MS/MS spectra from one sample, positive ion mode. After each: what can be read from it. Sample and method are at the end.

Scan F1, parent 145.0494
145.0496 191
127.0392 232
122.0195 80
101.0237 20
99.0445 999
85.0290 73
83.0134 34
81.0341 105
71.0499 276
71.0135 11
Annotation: Ion formula C6H9O4+; adduct and structure open. Observed at 0.6 min.
Annotated peaks: 145.0496 C6H9O4+ (precursor) | 127.0392 C6H7O3+ (H2O lost) | 99.0445 C5H7O2+ (CH2O2 lost) | 85.0290 C4H5O2+ (C2H4O2 lost) | 81.0341 C5H5O+ (CH2O2 + H2O lost) | 71.0499 C4H7O+ (C2H2O3 lost)

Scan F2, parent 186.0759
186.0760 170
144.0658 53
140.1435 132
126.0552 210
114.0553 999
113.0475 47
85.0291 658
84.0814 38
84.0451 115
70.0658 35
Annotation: Ion formula C8H12NO4+; adduct and structure open. Observed at 0.6 min.
Annotated peaks: 186.0760 C8H12NO4+ (precursor) | 144.0658 C6H10NO3+ (C2H2O lost) | 126.0552 C6H8NO2+ (C2H4O2 lost) | 114.0553 C5H8NO2+ (C3H4O2 lost) | 85.0291 C4H5O2+ | 84.0451 C4H6NO+

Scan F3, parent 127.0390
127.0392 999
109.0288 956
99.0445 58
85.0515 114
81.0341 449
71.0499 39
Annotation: Ion formula C6H7O3+; adduct and structure open. Observed at 0.6 min.
Annotated peaks: 127.0392 C6H7O3+ (precursor) | 109.0288 C6H5O2+ (H2O lost) | 99.0445 C5H7O2+ (CO lost) | 81.0341 C5H5O+ (CH2O2 lost) | 71.0499 C4H7O+ (C2O2 lost)

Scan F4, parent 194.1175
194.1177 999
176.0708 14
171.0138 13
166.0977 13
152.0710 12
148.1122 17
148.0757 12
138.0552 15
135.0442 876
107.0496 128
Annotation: Ion formula C11H16NO2+; adduct and structure open. Observed at 0.7 min.
Annotated peaks: 194.1177 C11H16NO2+ (precursor) | 135.0442 C8H7O2+ (C3H9N lost) | 107.0496 C7H7O+ (C4H9NO lost)

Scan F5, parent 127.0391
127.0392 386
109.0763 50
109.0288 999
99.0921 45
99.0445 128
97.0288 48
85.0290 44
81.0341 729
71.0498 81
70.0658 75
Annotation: Ion formula C6H7O3+; adduct and structure open. Observed at 1.2 min.
Annotated peaks: 127.0392 C6H7O3+ (precursor) | 109.0288 C6H5O2+ (H2O lost) | 99.0445 C5H7O2+ (CO lost) | 97.0288 C5H5O2+ (CH2O lost) | 85.0290 C4H5O2+ (C2H2O lost) | 81.0341 C5H5O+ (CH2O2 lost) | 71.0498 C4H7O+ (C2O2 lost)

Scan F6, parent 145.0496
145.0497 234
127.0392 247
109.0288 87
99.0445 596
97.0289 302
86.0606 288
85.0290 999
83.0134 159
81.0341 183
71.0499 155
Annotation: Ion formula C6H9O4+; adduct and structure open. Observed at 1.2 min.
Annotated peaks: 145.0497 C6H9O4+ (precursor) | 127.0392 C6H7O3+ (H2O lost) | 109.0288 C6H5O2+ (2 H2O lost) | 99.0445 C5H7O2+ (CH2O2 lost) | 97.0289 C5H5O2+ (CH4O2 lost) | 85.0290 C4H5O2+ (C2H4O2 lost) | 83.0134 C4H3O2+ (C2H6O2 lost) | 81.0341 C5H5O+ (CH2O2 + H2O lost) | 71.0499 C4H7O+ (C2H2O3 lost)

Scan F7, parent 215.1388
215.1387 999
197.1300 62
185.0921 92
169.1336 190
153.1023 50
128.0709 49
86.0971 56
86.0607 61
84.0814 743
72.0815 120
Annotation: Ion formula C10H19N2O3+; adduct and structure open. Observed at 1.7 min.
Annotated peaks: 215.1387 C10H19N2O3+ (precursor) | 185.0921 C8H13N2O3+ (C2H6 lost) | 169.1336 C9H17N2O+ (CH2O2 lost) | 153.1023 C8H13N2O+ (C2H6O2 lost) | 128.0709 C6H10NO2+ (C4H9NO lost) | 86.0971 C5H12N+ | 86.0607 C4H8NO+ | 84.0814 C5H10N+ | 72.0815 C4H10N+

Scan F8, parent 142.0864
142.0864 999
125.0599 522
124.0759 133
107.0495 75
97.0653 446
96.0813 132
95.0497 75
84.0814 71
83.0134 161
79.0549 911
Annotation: Ion formula C7H12NO2+; adduct and structure open. Observed at 1.8 min.
Annotated peaks: 142.0864 C7H12NO2+ (precursor) | 125.0599 C7H9O2+ (NH3 lost) | 124.0759 C7H10NO+ (H2O lost) | 107.0495 C7H7O+ (H2O + NH3 lost) | 97.0653 C6H9O+ (CH3NO lost) | 96.0813 C6H10N+ (CH2O2 lost) | 95.0497 C6H7O+ (CH5NO lost) | 84.0814 C5H10N+ (C2H2O2 lost) | 83.0134 C4H3O2+ (C3H9N lost) | 79.0549 C6H7+ (CH5NO2 lost)

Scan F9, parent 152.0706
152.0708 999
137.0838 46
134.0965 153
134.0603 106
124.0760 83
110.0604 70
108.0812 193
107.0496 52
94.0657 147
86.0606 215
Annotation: Ion formula C8H10NO2+; adduct and structure open. Observed at 1.8 min.
Annotated peaks: 152.0708 C8H10NO2+ (precursor) | 134.0603 C8H8NO+ (H2O lost) | 124.0760 C7H10NO+ (CO lost) | 110.0604 C6H8NO+ (C2H2O lost) | 108.0812 C7H10N+ (CO2 lost) | 107.0496 C7H7O+ (CH3NO lost) | 94.0657 C6H8N+ (C2H2O2 lost) | 86.0606 C4H8NO+ (C4H2O lost)

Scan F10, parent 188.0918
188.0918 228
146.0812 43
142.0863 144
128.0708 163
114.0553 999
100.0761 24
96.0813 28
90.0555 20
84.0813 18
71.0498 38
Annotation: C8H14NO4+; most likely C8H13NO4 as [M+H]+. No structure assigned. Observed at 1.9 min.
Annotated peaks: 188.0918 C8H14NO4+ (precursor) | 146.0812 C6H12NO3+ (C2H2O lost) | 142.0863 C7H12NO2+ (CH2O2 lost) | 128.0708 C6H10NO2+ (C2H4O2 lost) | 114.0553 C5H8NO2+ (C3H6O2 lost)

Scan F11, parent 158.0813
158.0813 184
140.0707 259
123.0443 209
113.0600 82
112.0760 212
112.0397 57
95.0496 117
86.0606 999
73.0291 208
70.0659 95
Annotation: Ion formula C7H12NO3+; adduct and structure open. Observed at 2.2 min.
Annotated peaks: 158.0813 C7H12NO3+ (precursor) | 140.0707 C7H10NO2+ (H2O lost) | 123.0443 C7H7O2+ (H2O + NH3 lost) | 113.0600 C6H9O2+ (CH3NO lost) | 112.0760 C6H10NO+ (CH2O2 lost) | 112.0397 C5H6NO2+ (C2H6O lost) | 95.0496 C6H7O+ (CH5NO2 lost) | 86.0606 C4H8NO+ (C3H4O2 lost) | 73.0291 C3H5O2+ (C4H7NO lost) | 70.0659 C4H8N+ (C3H4O3 lost)

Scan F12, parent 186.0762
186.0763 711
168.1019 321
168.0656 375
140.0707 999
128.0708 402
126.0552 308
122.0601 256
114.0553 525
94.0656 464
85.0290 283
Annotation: Ion formula C8H12NO4+; adduct and structure open. Observed at 2.2 min.
Annotated peaks: 186.0763 C8H12NO4+ (precursor) | 168.0656 C8H10NO3+ (H2O lost) | 140.0707 C7H10NO2+ (CH2O2 lost) | 128.0708 C6H10NO2+ (C2H2O2 lost) | 126.0552 C6H8NO2+ (C2H4O2 lost) | 122.0601 C7H8NO+ (CH2O2 + H2O lost) | 114.0553 C5H8NO2+ (C3H4O2 lost) | 94.0656 C6H8N+ (C2H4O4 lost) | 85.0290 C4H5O2+

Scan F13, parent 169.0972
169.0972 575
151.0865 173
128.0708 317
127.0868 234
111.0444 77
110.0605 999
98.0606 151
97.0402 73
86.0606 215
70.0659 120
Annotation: Ion formula C8H13N2O2+; adduct and structure open. Observed at 2.5 min.
Annotated peaks: 169.0972 C8H13N2O2+ (precursor) | 151.0865 C8H11N2O+ (H2O lost) | 128.0708 C6H10NO2+ (C2H3N lost) | 127.0868 C6H11N2O+ (C2H2O lost) | 111.0444 C6H7O2+ (C2H6N2 lost) | 110.0605 C6H8NO+ (C2H5NO lost) | 98.0606 C5H8NO+ (C3H5NO lost) | 97.0402 C4H5N2O+ (C4H8O lost) | 86.0606 C4H8NO+ (C4H5NO lost) | 70.0659 C4H8N+ (C4H5NO2 lost)

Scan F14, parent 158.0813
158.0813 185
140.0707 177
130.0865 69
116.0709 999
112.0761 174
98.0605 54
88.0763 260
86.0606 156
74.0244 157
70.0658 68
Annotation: C7H12NO3+; most likely C7H11NO3 as [M+H]+. No structure assigned. Observed at 2.6 min.
Annotated peaks: 158.0813 C7H12NO3+ (precursor) | 140.0707 C7H10NO2+ (H2O lost) | 130.0865 C6H12NO2+ (CO lost) | 116.0709 C5H10NO2+ (C2H2O lost) | 112.0761 C6H10NO+ (CH2O2 lost) | 98.0605 C5H8NO+ (C2H4O2 lost) | 88.0763 C4H10NO+ (C3H2O2 lost) | 86.0606 C4H8NO+ (C3H4O2 lost) | 74.0244 C2H4NO2+ (C5H8O lost) | 70.0658 C4H8N+ (C3H4O3 lost)

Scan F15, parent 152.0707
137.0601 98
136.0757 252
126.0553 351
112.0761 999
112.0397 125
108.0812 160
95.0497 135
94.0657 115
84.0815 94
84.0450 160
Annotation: Ion formula C8H10NO2+; adduct and structure open. Observed at 2.6 min.
Annotated peaks: 126.0553 C6H8NO2+ (C2H2 lost) | 112.0397 C5H6NO2+ (C3H4 lost) | 108.0812 C7H10N+ (CO2 lost) | 95.0497 C6H7O+ (C2H3NO lost) | 94.0657 C6H8N+ (C2H2O2 lost) | 84.0450 C4H6NO+ (C4H4O lost)

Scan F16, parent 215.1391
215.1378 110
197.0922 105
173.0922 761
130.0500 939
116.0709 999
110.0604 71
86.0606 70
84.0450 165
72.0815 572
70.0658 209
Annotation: C10H19N2O3+; most likely C10H18N2O3 as [M+H]+. No structure assigned. Likely class: Carboxylic acids and derivatives. Observed at 2.6 min.
Annotated peaks: 215.1378 C10H19N2O3+ (precursor) | 173.0922 C7H13N2O3+ (C3H6 lost) | 130.0500 C5H8NO3+ (C5H11N lost) | 116.0709 C5H10NO2+ (C5H9NO lost) | 110.0604 C6H8NO+ | 86.0606 C4H8NO+ | 84.0450 C4H6NO+ | 72.0815 C4H10N+ | 70.0658 C4H8N+

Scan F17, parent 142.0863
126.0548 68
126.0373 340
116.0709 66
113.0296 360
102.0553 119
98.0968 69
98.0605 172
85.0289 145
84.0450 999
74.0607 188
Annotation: Ion formula C7H12NO2+; adduct and structure open. Observed at 2.7 min.
Annotated peaks: 126.0548 C6H8NO2+ (CH4 lost) | 116.0709 C5H10NO2+ (C2H2 lost) | 102.0553 C4H8NO2+ (C3H4 lost) | 98.0968 C6H12N+ (CO2 lost) | 98.0605 C5H8NO+ (C2H4O lost) | 85.0289 C4H5O2+ (C3H7N lost) | 84.0450 C4H6NO+ (C3H6O lost) | 74.0607 C3H8NO+ (C4H4O lost)

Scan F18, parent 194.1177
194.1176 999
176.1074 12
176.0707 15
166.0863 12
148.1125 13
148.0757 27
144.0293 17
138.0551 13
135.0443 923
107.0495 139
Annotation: Ion formula C11H16NO2+; adduct and structure open. Observed at 3.2 min.
Annotated peaks: 194.1176 C11H16NO2+ (precursor) | 135.0443 C8H7O2+ (C3H9N lost) | 107.0495 C7H7O+ (C4H9NO lost)

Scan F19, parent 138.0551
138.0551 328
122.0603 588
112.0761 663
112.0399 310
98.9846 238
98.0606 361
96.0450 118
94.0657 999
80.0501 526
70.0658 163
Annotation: Ion formula C7H8NO2+; adduct and structure open. Observed at 3.9 min.
Annotated peaks: 138.0551 C7H8NO2+ (precursor) | 112.0399 C5H6NO2+ (C2H2 lost) | 96.0450 C5H6NO+ (C2H2O lost) | 94.0657 C6H8N+ (CO2 lost) | 80.0501 C5H6N+ (C2H2O2 lost)

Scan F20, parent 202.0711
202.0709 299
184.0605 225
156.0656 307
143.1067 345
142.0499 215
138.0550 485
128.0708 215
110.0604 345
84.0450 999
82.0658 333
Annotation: Ion formula C8H12NO5+; adduct and structure open. Likely class: Carboxylic acids and derivatives. Observed at 4.6 min.
Ranked candidates for C8H13NO6 [M+H-H2O]+: 18% 2-(1-carboxyethylamino)pentanedioic acid, CC(NC(CCC(=O)O)C(=O)O)C(=O)O | 82% not listed
Annotated peaks: 202.0709 C8H12NO5+ (precursor) | 184.0605 C8H10NO4+ (H2O lost) | 156.0656 C7H10NO3+ (CH2O2 lost) | 142.0499 C6H8NO3+ (C2H4O2 lost) | 138.0550 C7H8NO2+ (CH2O2 + H2O lost) | 128.0708 C6H10NO2+ (C2H2O3 lost) | 110.0604 C6H8NO+ (C2H4O4 lost) | 84.0450 C4H6NO+ | 82.0658 C5H8N+

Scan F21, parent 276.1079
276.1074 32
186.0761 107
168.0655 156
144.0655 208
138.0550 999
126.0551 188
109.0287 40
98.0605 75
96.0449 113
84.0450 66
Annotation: Ion formula C11H18NO7+; adduct and structure open. Likely class: Organooxygen compounds. Observed at 5.0 min.
Annotated peaks: 276.1074 C11H18NO7+ (precursor) | 186.0761 C8H12NO4+ (C3H6O3 lost) | 168.0655 C8H10NO3+ | 144.0655 C6H10NO3+ | 138.0550 C7H8NO2+ | 126.0551 C6H8NO2+ | 98.0605 C5H8NO+ | 96.0449 C5H6NO+ | 84.0450 C4H6NO+

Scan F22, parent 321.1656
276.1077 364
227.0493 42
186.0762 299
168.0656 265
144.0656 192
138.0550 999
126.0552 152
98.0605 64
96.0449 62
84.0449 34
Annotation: Ion formula C13H25N2O7+; adduct and structure open. Likely class: Organooxygen compounds. Observed at 5.8 min.
Annotated peaks: 276.1077 C11H18NO7+ (C2H7N lost) | 186.0762 C8H12NO4+ | 168.0656 C8H10NO3+ | 144.0656 C6H10NO3+ | 138.0550 C7H8NO2+ | 126.0552 C6H8NO2+ | 98.0605 C5H8NO+ | 96.0449 C5H6NO+

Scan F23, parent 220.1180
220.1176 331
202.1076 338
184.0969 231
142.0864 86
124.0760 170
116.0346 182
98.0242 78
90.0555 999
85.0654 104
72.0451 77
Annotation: [M+H]+, C9H17NO5, OCC(C)(C)C(O)C(=O)NCCC(=O)O, pantothenic acid [level 2]. (Organic oxygen compounds > Organooxygen compounds). Observed at 6.2 min.
Annotated peaks: 220.1176 C9H18NO5+ (precursor) | 202.1076 C9H16NO4+ (H2O lost) | 184.0969 C9H14NO3+ (2 H2O lost) | 142.0864 C7H12NO2+ (C2H6O3 lost) | 124.0760 C7H10NO+ (C2H8O4 lost) | 116.0346 C4H6NO3+ from *C(=O)NCCC(=O)O | 98.0242 C4H4NO2+ | 90.0555 C3H8NO2+ | 85.0654 C5H9O+ | 72.0451 C3H6NO+

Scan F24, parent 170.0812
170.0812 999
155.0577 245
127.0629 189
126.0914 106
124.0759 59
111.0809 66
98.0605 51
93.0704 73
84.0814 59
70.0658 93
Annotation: Ion formula C8H12NO3+; adduct and structure open. Observed at 7.5 min.
Annotated peaks: 170.0812 C8H12NO3+ (precursor) | 155.0577 C7H9NO3+• | 126.0914 C7H12NO+ (CO2 lost) | 124.0759 C7H10NO+ (CH2O2 lost) | 111.0809 C7H11O+ (CHNO2 lost) | 98.0605 C5H8NO+ (C3H4O2 lost) | 93.0704 C7H9+ (CH3NO3 lost) | 84.0814 C5H10N+ (C3H2O3 lost) | 70.0658 C4H8N+

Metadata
Sample origin: Streptomyces pratensis
Mass spectrometer: Q Exactive
Study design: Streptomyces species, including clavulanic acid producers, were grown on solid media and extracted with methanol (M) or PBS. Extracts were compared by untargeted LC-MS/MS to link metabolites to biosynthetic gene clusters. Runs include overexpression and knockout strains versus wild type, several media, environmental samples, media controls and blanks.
Genotype: wild type
Medium: SY
Extract: PBS
Title: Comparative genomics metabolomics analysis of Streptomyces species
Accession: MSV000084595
